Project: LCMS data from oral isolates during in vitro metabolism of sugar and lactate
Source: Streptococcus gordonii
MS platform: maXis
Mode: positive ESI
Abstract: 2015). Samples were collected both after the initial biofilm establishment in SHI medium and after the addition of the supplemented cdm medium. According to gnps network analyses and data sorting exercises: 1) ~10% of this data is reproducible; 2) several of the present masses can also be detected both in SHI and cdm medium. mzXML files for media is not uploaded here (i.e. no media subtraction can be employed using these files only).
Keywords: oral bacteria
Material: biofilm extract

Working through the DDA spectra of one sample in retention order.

{"spectrum_id": 1, "precursor_mz": 170.0827, "charge_state": "1+", "retention_time_s": 18, "peak_list": {"98.977": 18, "103.012": 11, "110.977": 10, "118.961": 12, "122.010": 11, "123.071": 9, "134.061": [80, "C8H8NO+"], "135.058": 9, "141.002": 11, "150.003": 9, "150.055": 13, "152.070": [100, "C8H10NO2+"], "154.079": 9, "170.082": [28, "C8H12NO3+ (precursor)"]}}
Assignment: Likely formula C8H11NO3 ([M+H]+, ion C8H12NO3+). (p = 0.98).
Ranked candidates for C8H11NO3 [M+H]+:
pyridoxine, Cc1ncc(CO)c(CO)c1O (0.32)
other (0.68)

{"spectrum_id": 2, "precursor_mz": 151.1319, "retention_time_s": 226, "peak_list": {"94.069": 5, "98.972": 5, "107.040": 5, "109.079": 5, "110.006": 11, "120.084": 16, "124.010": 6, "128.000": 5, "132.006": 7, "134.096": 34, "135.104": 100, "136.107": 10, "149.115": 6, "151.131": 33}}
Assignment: Not annotated.

{"spectrum_id": 3, "precursor_mz": 415.2141, "charge_state": "1+", "retention_time_s": 482, "peak_list": {"105.072": 9, "107.086": [25, "C8H11+"], "117.070": [10, "C9H9+"], "119.086": [100, "C9H11+"], "120.088": 13, "133.061": 10, "135.078": 26, "147.069": 10, "159.113": 10, "243.093": 10, "281.134": [10, "C22H17+"], "381.757": 10, "413.466": 9, "415.209": [12, "C24H31O6+ (precursor)"]}}
Assignment: Ion formula C24H31O6+; adduct and structure open. (p = 0.93)

{"spectrum_id": 4, "precursor_mz": 300.2923, "charge_state": "1+", "retention_time_s": 498, "peak_list": {"100.077": [10, "C5H10NO+"], "101.076": 4, "118.087": [6, "C5H12NO2+"], "184.941": 4, "258.250": 4, "265.218": 4, "272.984": 4, "273.224": 4, "279.702": 4, "282.242": 4, "282.279": [100, "C18H36NO+"], "283.280": 20, "284.282": 7, "300.289": [77, "C18H38NO2+ (precursor)"]}}
Assignment: Likely formula C18H37NO2 ([M+H]+, ion C18H38NO2+). (p = 0.97)

{"spectrum_id": 5, "precursor_mz": 599.5750, "charge_state": "1+", "retention_time_s": 645, "peak_list": {"165.161": 3, "282.273": 6, "283.260": [12, "C18H35O2+"], "297.279": 3, "300.288": [100, "C18H38NO2+"], "301.146": 5, "301.291": 25, "302.302": [5, "C18H40NO2+"], "337.189": 4, "501.784": 3, "510.213": 3}}
Assignment: Ion formula C36H75N2O4+; adduct and structure open. (p = 1.00)

{"spectrum_id": 6, "precursor_mz": 356.3559, "charge_state": "1+", "retention_time_s": 771, "peak_list": {"95.087": 4, "111.120": 1, "123.119": 2, "184.069": 1, "277.291": [1, "C20H37+"], "295.302": [1, "C20H39O+"], "310.300": 1, "313.295": 2, "331.299": 2, "338.341": [10, "C22H44NO+"], "339.323": [11, "C22H43O2+"], "340.330": 2, "341.343": 1, "356.352": [100, "C22H46NO2+ (precursor)"]}}
Assignment: Likely formula C22H45NO2 ([M+H]+, ion C22H46NO2+). (p = 0.96).
Ranked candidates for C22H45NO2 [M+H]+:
Arachidoyl Ethanolamide, CCCCCCCCCCCCCCCCCCCC(=O)NCCO (0.21)
other (0.79)

{"spectrum_id": 7, "precursor_mz": 758.5743, "charge_state": "1+", "retention_time_s": 777, "peak_list": {"124.997": 6, "184.076": [100, "C12H10NO+"], "185.071": 5, "185.089": 6, "352.811": 4, "431.171": 8, "433.878": 4, "463.300": 4, "490.944": 4, "558.846": 4, "589.444": 4, "627.426": 4, "754.726": 4, "758.578": 28}}
Assignment: Lipid PC 34:2 (C42H80NO8P, [M+H]+); chains and positions are not fixed. (p = 1.00)

{"spectrum_id": 8, "precursor_mz": 189.1404, "charge_state": "1+", "retention_time_s": 843, "peak_list": {"120.962": 8, "131.058": 6, "134.096": [64, "C9H12N+"], "135.103": 16, "144.082": [7, "C10H10N+"], "148.114": [10, "C10H14N+"], "149.121": 42, "150.121": 15, "159.096": 9, "160.116": 7, "173.111": 9, "174.111": 7, "174.132": 10, "189.139": [100, "C12H17N2+ (precursor)"]}}
Assignment: Ion formula C12H17N2+; adduct and structure open. (p = 0.99)
